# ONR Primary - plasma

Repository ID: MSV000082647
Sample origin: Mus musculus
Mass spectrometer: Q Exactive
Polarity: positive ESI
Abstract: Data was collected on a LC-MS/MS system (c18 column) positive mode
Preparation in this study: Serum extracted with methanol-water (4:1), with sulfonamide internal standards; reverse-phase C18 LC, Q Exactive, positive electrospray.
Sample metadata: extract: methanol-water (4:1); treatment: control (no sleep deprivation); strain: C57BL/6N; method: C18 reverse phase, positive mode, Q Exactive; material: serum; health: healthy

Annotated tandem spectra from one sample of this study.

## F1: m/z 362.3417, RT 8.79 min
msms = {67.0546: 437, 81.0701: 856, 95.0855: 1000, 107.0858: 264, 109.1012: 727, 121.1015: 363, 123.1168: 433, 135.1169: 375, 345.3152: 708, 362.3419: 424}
Ion formula C24H44NO+; adduct and structure open. Estimated probability 0.98.
Peak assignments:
67.0546 C5H7+
81.0701 C6H9+
95.0855 C7H11+
107.0858 C8H11+
109.1012 C8H13+
121.1015 C9H13+
123.1168 C9H15+
135.1169 C10H15+
345.3152 C24H41O+
362.3419 precursor

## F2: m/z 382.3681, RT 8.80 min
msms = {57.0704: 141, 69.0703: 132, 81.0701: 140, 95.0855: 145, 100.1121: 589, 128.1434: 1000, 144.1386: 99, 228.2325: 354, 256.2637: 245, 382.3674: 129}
Best ion formula, uncertain: C24H48NO2+. Estimated probability 0.80.
Peak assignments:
57.0704 C4H9+
69.0703 C5H9+
81.0701 C6H9+
95.0855 C7H11+
100.1121 C6H14N+
128.1434 C8H18N+
144.1386 C8H18NO+
228.2325 C14H30NO+
256.2637 C16H34NO+
382.3674 precursor

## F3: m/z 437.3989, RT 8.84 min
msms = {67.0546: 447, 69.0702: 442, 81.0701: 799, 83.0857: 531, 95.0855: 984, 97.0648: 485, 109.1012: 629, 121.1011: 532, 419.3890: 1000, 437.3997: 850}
Ion formula C28H53O3+; adduct and structure open. Estimated probability 0.97.
Peak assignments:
67.0546 C5H7+
69.0702 C5H9+
81.0701 C6H9+
83.0857 C6H11+
95.0855 C7H11+
97.0648 C6H9O+
109.1012 C8H13+
121.1011 C9H13+
419.3890 C28H51O2+
437.3997 precursor

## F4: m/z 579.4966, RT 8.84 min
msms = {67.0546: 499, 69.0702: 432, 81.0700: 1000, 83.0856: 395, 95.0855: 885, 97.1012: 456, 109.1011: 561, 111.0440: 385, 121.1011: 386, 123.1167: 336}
Ion formula C36H67O5+; adduct and structure open. Estimated probability 0.96.
Peak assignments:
67.0546 C5H7+
69.0702 C5H9+
81.0700 C6H9+
83.0856 C6H11+
95.0855 C7H11+
97.1012 C7H13+
109.1011 C8H13+
111.0440 C6H7O2+
121.1011 C9H13+
123.1167 C9H15+

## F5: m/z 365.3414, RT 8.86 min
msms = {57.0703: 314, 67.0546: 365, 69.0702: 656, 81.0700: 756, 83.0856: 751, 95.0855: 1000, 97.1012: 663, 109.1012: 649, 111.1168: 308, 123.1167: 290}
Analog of FA 22:1; mass difference +26.0157, +C2H2. That gives C24H44O2 ([M+H]+). Likely change: C2H2 more (two carbons and a double bond). Treat the relationship as a lead only.
Peak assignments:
57.0703 C4H9+
67.0546 C5H7+
69.0702 C5H9+
81.0700 C6H9+
83.0856 C6H11+
95.0855 C7H11+
97.1012 C7H13+
109.1012 C8H13+
111.1168 C8H15+
123.1167 C9H15+

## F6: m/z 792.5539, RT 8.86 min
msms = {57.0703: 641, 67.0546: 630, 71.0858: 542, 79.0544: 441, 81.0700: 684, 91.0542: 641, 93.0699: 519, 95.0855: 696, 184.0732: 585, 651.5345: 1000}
Ion formula C45H79NO8P+; adduct and structure open. Estimated probability 1.00.
Peak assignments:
57.0703 C4H9+
67.0546 C5H7+
71.0858 C5H11+
79.0544 C6H7+
81.0700 C6H9+
91.0542 C7H7+
93.0699 C7H9+
95.0855 C7H11+
184.0732 C5H15NO4P+
651.5345 C43H71O4+

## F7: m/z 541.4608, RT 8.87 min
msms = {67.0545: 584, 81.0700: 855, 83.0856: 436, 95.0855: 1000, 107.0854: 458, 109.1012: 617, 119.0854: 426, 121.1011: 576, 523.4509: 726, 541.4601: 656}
Ion formula C36H61O3+; adduct and structure open. Estimated probability 0.99.
Peak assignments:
67.0545 C5H7+
81.0700 C6H9+
83.0856 C6H11+
95.0855 C7H11+
107.0854 C8H11+
109.1012 C8H13+
119.0854 C9H11+
121.1011 C9H13+
523.4509 C36H59O2+
541.4601 precursor

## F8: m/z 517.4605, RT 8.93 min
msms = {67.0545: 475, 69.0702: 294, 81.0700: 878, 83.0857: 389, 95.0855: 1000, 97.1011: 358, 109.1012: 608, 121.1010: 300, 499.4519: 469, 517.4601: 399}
Best ion formula, uncertain: C34H61O3+. Estimated probability 0.54.
Peak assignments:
67.0545 C5H7+
69.0702 C5H9+
81.0700 C6H9+
83.0857 C6H11+
95.0855 C7H11+
97.1011 C7H13+
109.1012 C8H13+
121.1010 C9H13+
499.4519 C34H59O2+
517.4601 precursor
Candidates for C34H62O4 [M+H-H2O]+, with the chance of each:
16-[(9Z,12Z)-octadeca-9,12-dienoyl]oxyhexadecanoic acid, CCCCCC=CCC=CCCCCCCCC(=O)OCCCCCCCCCCCCCCCC(=O)O 26%
CCCCCCC=CCCCCCCCC(=O)OC(CC=CCCCCCCCC(=O)O)CCCCCC 4%
3-[(9Z,12Z)-octadeca-9,12-dienoyl]oxyhexadecanoic acid, CCCCCC=CCC=CCCCCCCCC(=O)OC(CCCCCCCCCCCCC)CC(=O)O 4%
not listed 66%

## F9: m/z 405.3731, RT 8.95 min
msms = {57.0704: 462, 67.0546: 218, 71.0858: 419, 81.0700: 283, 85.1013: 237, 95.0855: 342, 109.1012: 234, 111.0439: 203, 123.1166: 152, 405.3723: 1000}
Best ion formula, uncertain: C27H49O2+. Estimated probability 0.76.
Peak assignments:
57.0704 C4H9+
67.0546 C5H7+
71.0858 C5H11+
81.0700 C6H9+
85.1013 C6H13+
95.0855 C7H11+
109.1012 C8H13+
111.0439 C6H7O2+
123.1166 C9H15+
405.3723 precursor

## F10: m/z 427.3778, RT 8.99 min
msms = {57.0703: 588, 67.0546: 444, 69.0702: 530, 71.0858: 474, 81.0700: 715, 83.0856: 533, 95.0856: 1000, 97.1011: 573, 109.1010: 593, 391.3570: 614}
Likely formula C26H50O4 ([M+H]+, ion C26H51O4+). Class: Fatty Acyls. Estimated probability 0.96.
Peak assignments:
57.0703 C4H9+
67.0546 C5H7+
69.0702 C5H9+
71.0858 C5H11+
81.0700 C6H9+
83.0856 C6H11+
95.0856 C7H11+
97.1011 C7H13+
109.1010 C8H13+
391.3570 C26H47O2+
Candidates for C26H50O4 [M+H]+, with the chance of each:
Hexacosanedioate, O=C(O)CCCCCCCCCCCCCCCCCCCCCCCCC(=O)O 46%
not listed 54%

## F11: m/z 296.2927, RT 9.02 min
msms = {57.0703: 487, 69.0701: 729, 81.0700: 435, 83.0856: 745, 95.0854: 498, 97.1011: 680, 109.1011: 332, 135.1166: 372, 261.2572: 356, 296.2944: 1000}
Ion formula C19H38NO+; adduct and structure open. Class: Fatty Acyls. Estimated probability 1.00.
Peak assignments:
57.0703 C4H9+
69.0701 C5H9+
81.0700 C6H9+
83.0856 C6H11+
95.0854 C7H11+
97.1011 C7H13+
109.1011 C8H13+
135.1166 C10H15+
261.2572 C19H33+
296.2944 precursor

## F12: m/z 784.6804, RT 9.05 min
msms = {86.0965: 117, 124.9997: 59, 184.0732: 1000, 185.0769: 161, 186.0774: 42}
No confident match or formula.

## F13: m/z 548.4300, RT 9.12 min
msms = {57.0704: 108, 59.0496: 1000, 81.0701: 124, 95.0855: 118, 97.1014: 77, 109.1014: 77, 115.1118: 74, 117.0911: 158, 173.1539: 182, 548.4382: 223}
Best ion formula, uncertain: C33H58NO5+. Estimated probability 0.51.
Peak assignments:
57.0704 C4H9+
59.0496 C3H7O+
81.0701 C6H9+
95.0855 C7H11+
97.1014 C7H13+
109.1014 C8H13+
115.1118 C7H15O+
117.0911 C6H13O2+
173.1539 C10H21O2+

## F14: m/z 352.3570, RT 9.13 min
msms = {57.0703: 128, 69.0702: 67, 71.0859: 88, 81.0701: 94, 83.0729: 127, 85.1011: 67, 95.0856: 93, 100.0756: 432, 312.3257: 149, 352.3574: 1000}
Ion formula C23H46NO+; adduct and structure open. Estimated probability 0.93.
Peak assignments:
57.0703 C4H9+
69.0702 C5H9+
71.0859 C5H11+
81.0701 C6H9+
85.1011 C6H13+
95.0856 C7H11+
100.0756 C5H10NO+
312.3257 C20H42NO+
352.3574 precursor

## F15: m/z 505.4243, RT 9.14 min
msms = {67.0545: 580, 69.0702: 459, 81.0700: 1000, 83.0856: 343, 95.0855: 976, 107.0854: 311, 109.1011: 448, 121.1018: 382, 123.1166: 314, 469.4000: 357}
Ion formula C32H57O4+; adduct and structure open. Estimated probability 0.98.
Peak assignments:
67.0545 C5H7+
69.0702 C5H9+
81.0700 C6H9+
83.0856 C6H11+
95.0855 C7H11+
107.0854 C8H11+
109.1011 C8H13+
121.1018 C9H13+
123.1166 C9H15+

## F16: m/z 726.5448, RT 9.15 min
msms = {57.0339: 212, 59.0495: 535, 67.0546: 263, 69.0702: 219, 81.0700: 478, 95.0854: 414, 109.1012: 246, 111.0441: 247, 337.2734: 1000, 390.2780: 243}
Ion formula C41H77NO7P+; adduct and structure open. Estimated probability 1.00.
Peak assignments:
57.0339 C3H5O+
59.0495 C3H7O+
67.0546 C5H7+
69.0702 C5H9+
81.0700 C6H9+
95.0854 C7H11+
109.1012 C8H13+
111.0441 C6H7O2+
337.2734 C21H37O3+

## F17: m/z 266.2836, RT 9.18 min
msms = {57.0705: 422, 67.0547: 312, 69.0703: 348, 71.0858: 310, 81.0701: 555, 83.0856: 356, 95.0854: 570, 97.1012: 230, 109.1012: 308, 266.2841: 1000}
Ion formula C18H36N+; adduct and structure open. Estimated probability 1.00.
Peak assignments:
57.0705 C4H9+
67.0547 C5H7+
69.0703 C5H9+
71.0858 C5H11+
81.0701 C6H9+
83.0856 C6H11+
95.0854 C7H11+
97.1012 C7H13+
109.1012 C8H13+
266.2841 precursor

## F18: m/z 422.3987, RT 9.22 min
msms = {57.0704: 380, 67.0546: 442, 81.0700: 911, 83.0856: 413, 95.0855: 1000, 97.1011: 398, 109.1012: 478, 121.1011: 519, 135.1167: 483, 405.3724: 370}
Best ion formula, uncertain: C27H52NO2+. Estimated probability 0.89.
Peak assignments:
57.0704 C4H9+
67.0546 C5H7+
81.0700 C6H9+
83.0856 C6H11+
95.0855 C7H11+
97.1011 C7H13+
109.1012 C8H13+
121.1011 C9H13+
135.1167 C10H15+
405.3724 C27H49O2+

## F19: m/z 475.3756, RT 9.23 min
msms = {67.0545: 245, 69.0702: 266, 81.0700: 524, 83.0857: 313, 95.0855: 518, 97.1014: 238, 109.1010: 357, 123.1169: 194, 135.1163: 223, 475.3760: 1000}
Ion formula C30H51O4+; adduct and structure open. Estimated probability 0.98.
Peak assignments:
67.0545 C5H7+
69.0702 C5H9+
81.0700 C6H9+
83.0857 C6H11+
95.0855 C7H11+
97.1014 C7H13+
109.1010 C8H13+
123.1169 C9H15+
135.1163 C10H15+
475.3760 precursor

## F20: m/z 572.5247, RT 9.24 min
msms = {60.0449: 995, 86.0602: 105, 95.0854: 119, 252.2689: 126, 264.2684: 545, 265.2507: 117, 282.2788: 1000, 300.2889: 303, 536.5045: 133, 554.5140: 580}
Ion formula C34H70NO5+; adduct and structure open. Class: Sphingolipids. Estimated probability 1.00.
Peak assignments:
60.0449 C2H6NO+
86.0602 C4H8NO+
95.0854 C7H11+
252.2689 C17H34N+
264.2684 C18H34N+
282.2788 C18H36NO+
300.2889 C18H38NO2+
536.5045 C34H66NO3+
554.5140 C34H68NO4+

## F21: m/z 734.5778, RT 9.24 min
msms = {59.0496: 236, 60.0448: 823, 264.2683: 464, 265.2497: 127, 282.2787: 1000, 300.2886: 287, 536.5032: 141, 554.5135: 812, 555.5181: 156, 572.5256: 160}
Likely formula C40H79NO10 ([M+H]+, ion C40H80NO10+). Estimated probability 0.98.
Peak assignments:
59.0496 C3H7O+
60.0448 C2H6NO+
264.2683 C18H34N+
282.2787 C18H36NO+
300.2886 C18H38NO2+
536.5032 C34H66NO3+
554.5135 C34H68NO4+
572.5256 C34H70NO5+

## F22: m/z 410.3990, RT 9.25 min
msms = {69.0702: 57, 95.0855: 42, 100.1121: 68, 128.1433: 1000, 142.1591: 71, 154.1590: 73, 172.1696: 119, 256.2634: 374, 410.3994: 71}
Ion formula C26H52NO2+; adduct and structure open. Estimated probability 0.95.
Peak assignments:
69.0702 C5H9+
95.0855 C7H11+
100.1121 C6H14N+
128.1433 C8H18N+
142.1591 C9H20N+
154.1590 C10H20N+
172.1696 C10H22NO+
256.2634 C16H34NO+
410.3994 precursor

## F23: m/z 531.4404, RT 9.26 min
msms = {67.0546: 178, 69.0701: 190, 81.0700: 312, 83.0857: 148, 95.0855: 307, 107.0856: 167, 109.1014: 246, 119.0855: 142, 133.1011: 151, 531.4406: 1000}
Best ion formula, uncertain: C34H59O4+. Estimated probability 0.62.
Peak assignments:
67.0546 C5H7+
69.0701 C5H9+
81.0700 C6H9+
83.0857 C6H11+
95.0855 C7H11+
107.0856 C8H11+
109.1014 C8H13+
119.0855 C9H11+
133.1011 C10H13+
531.4406 precursor

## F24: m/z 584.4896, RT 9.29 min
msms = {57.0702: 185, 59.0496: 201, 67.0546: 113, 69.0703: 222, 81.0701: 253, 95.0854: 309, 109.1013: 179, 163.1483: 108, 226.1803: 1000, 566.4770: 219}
Best ion formula, uncertain: C34H66NO6+. Estimated probability 0.53.
Peak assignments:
57.0702 C4H9+
59.0496 C3H7O+
67.0546 C5H7+
69.0703 C5H9+
81.0701 C6H9+
95.0854 C7H11+
109.1013 C8H13+
163.1483 C12H19+
226.1803 C13H24NO2+
566.4770 C34H64NO5+

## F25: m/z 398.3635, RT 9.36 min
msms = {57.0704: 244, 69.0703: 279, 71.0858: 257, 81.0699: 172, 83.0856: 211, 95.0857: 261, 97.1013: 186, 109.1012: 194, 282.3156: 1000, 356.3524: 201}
Ion formula C24H48NO3+; adduct and structure open. Estimated probability 0.99.
Peak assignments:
57.0704 C4H9+
69.0703 C5H9+
71.0858 C5H11+
81.0699 C6H9+
83.0856 C6H11+
95.0857 C7H11+
97.1013 C7H13+
109.1012 C8H13+
282.3156 C19H40N+
356.3524 C22H46NO2+

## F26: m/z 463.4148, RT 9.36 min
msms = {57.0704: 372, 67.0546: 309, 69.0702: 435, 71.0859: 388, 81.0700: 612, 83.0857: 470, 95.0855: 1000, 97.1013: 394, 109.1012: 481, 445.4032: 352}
Level 4: C30H55O3+.
Peak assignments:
57.0704 C4H9+
67.0546 C5H7+
69.0702 C5H9+
71.0859 C5H11+
81.0700 C6H9+
83.0857 C6H11+
95.0855 C7H11+
97.1013 C7H13+
109.1012 C8H13+
445.4032 C30H53O2+

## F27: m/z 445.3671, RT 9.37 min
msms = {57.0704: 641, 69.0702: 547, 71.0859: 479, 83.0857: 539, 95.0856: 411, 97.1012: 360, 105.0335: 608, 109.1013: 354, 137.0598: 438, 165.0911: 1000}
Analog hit: Radiclonic acid | CCC(C)CC(C)CC(CO)CC(C)C=C(C)C=C(CC(C)C(=O)O)C(=O)O | [M+H-2H2O]+ | delta +84.0939 | +C6H12. Ion formula C29H49O3+. Treat the relationship as a lead only.
Peak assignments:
57.0704 C4H9+
69.0702 C5H9+
71.0859 C5H11+
83.0857 C6H11+
95.0856 C7H11+
97.1012 C7H13+
109.1013 C8H13+

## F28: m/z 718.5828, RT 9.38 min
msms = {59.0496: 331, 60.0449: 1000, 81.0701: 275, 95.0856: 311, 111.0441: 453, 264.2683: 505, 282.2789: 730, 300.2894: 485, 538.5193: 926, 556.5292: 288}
Likely formula C40H79NO9 ([M+H]+, ion C40H80NO9+). Class: Fatty Acyls. Estimated probability 0.95.
Peak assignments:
59.0496 C3H7O+
60.0449 C2H6NO+
81.0701 C6H9+
95.0856 C7H11+
111.0441 C6H7O2+
264.2683 C18H34N+
282.2789 C18H36NO+
300.2894 C18H38NO2+
538.5193 C34H68NO3+
556.5292 C34H70NO4+

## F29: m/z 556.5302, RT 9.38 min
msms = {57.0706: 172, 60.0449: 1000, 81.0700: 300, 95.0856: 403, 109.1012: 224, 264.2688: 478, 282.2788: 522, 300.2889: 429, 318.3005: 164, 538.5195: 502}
Ion formula C34H70NO4+; adduct and structure open. Class: Sphingolipids. Estimated probability 1.00. May be an in-source fragment of F28.
Peak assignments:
57.0706 C4H9+
60.0449 C2H6NO+
81.0700 C6H9+
95.0856 C7H11+
109.1012 C8H13+
264.2688 C18H34N+
282.2788 C18H36NO+
300.2889 C18H38NO2+
318.3005 C18H40NO3+
538.5195 C34H68NO3+

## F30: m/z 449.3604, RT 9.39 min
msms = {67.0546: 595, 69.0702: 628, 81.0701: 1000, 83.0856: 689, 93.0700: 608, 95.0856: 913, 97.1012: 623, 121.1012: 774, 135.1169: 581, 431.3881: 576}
Ion formula C28H49O4+; adduct and structure open. Estimated probability 0.98.
Peak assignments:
67.0546 C5H7+
69.0702 C5H9+
81.0701 C6H9+
83.0856 C6H11+
93.0700 C7H9+
95.0856 C7H11+
97.1012 C7H13+
121.1012 C9H13+
135.1169 C10H15+

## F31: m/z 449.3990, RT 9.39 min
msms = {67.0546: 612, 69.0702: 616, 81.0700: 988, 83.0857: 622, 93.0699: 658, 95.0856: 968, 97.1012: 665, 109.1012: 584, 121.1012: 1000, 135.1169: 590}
Ion formula C29H53O3+; adduct and structure open. Estimated probability 0.99.
Peak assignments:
67.0546 C5H7+
69.0702 C5H9+
81.0700 C6H9+
83.0857 C6H11+
93.0699 C7H9+
95.0856 C7H11+
97.1012 C7H13+
109.1012 C8H13+
121.1012 C9H13+
135.1169 C10H15+

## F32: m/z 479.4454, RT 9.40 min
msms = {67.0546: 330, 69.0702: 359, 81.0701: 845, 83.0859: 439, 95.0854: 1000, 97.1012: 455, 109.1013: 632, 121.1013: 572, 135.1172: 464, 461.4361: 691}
Ion formula C31H59O3+; adduct and structure open. Estimated probability 0.99.
Peak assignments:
67.0546 C5H7+
69.0702 C5H9+
81.0701 C6H9+
83.0859 C6H11+
95.0854 C7H11+
97.1012 C7H13+
109.1013 C8H13+
121.1013 C9H13+
135.1172 C10H15+
461.4361 C31H57O2+

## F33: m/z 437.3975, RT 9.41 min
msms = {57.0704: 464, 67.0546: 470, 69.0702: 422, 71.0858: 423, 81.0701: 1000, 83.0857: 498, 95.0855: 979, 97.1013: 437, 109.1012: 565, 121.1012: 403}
Ion formula C28H53O3+; adduct and structure open. Estimated probability 0.97.
Peak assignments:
57.0704 C4H9+
67.0546 C5H7+
69.0702 C5H9+
71.0858 C5H11+
81.0701 C6H9+
83.0857 C6H11+
95.0855 C7H11+
97.1013 C7H13+
109.1012 C8H13+
121.1012 C9H13+

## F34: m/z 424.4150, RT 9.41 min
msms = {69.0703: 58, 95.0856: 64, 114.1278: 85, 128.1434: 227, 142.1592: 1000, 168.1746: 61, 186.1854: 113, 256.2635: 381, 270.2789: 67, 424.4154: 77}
Best ion formula, uncertain: C27H54NO2+. Estimated probability 0.73.
Peak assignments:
69.0703 C5H9+
95.0856 C7H11+
114.1278 C7H16N+
128.1434 C8H18N+
142.1592 C9H20N+
168.1746 C11H22N+
186.1854 C11H24NO+
256.2635 C16H34NO+
270.2789 C17H36NO+
424.4154 precursor

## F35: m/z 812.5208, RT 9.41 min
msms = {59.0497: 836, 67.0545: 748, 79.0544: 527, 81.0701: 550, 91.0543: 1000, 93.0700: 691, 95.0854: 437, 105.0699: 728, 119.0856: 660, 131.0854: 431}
Ion formula C47H75NO8P+; adduct and structure open. Estimated probability 1.00.
Peak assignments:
59.0497 C3H7O+
67.0545 C5H7+
79.0544 C6H7+
81.0701 C6H9+
91.0543 C7H7+
93.0700 C7H9+
95.0854 C7H11+
105.0699 C8H9+
119.0856 C9H11+
131.0854 C10H11+

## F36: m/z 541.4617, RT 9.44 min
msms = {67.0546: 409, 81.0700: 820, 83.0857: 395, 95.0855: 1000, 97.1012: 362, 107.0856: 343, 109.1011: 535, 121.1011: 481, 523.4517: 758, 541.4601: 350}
Ion formula C36H61O3+; adduct and structure open. Estimated probability 0.99.
Peak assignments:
67.0546 C5H7+
81.0700 C6H9+
83.0857 C6H11+
95.0855 C7H11+
97.1012 C7H13+
107.0856 C8H11+
109.1011 C8H13+
121.1011 C9H13+
523.4517 C36H59O2+
541.4601 precursor

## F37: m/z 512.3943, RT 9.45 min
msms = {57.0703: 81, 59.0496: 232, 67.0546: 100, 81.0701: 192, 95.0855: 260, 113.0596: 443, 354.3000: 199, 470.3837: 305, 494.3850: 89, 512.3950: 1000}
Ion formula C29H54NO6+; adduct and structure open. Estimated probability 0.93.
Peak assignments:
57.0703 C4H9+
59.0496 C3H7O+
67.0546 C5H7+
81.0701 C6H9+
95.0855 C7H11+
113.0596 C6H9O2+
354.3000 C21H40NO3+
470.3837 C27H52NO5+
494.3850 C29H52NO5+
512.3950 precursor

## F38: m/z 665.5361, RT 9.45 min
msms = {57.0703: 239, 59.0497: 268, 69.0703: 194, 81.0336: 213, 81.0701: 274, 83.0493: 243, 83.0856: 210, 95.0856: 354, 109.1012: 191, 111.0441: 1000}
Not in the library, but it fragments like DG 36:2 offset by +43.9898 = +CO2. That gives C40H72O7 ([M+H]+). The scaffold is a hypothesis.
Peak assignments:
57.0703 C4H9+
69.0703 C5H9+
81.0701 C6H9+
83.0493 C5H7O+
83.0856 C6H11+
95.0856 C7H11+
109.1012 C8H13+
111.0441 C6H7O2+
